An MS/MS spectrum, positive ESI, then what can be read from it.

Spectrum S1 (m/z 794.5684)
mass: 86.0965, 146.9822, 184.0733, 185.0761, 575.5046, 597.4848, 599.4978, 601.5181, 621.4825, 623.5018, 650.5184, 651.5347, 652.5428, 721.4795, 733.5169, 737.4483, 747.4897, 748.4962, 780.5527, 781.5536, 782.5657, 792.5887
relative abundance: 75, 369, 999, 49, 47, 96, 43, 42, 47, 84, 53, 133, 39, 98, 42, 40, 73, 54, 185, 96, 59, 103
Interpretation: Ion C45H81NO8P+, likely [M+H]+ of C45H80NO8P; structure open. Likely class: Glycerophospholipids. RT = 566 s.
Annotated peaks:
- 780.5527: C44H79NO8P+ loss of CH2
- 733.5169: C43H74O7P+ loss of C2H7NO
- 721.4795: C41H70O8P+ loss of C4H11N
- 621.4825: C34H70O7P+ loss of C11H11NO
- 601.5181: C39H69O4+ loss of C6H12NO4P
- 575.5046: C37H67O4+
- 184.0733: C5H15NO4P+
- 86.0965: C5H12N+

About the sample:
Organism or sample type: Mus musculus
Instrument: impact
Preparation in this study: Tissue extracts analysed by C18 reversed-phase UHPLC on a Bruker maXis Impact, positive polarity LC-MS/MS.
Sample metadata: method: C18 RP-UHPLC positive maXis Impact; material: vagina
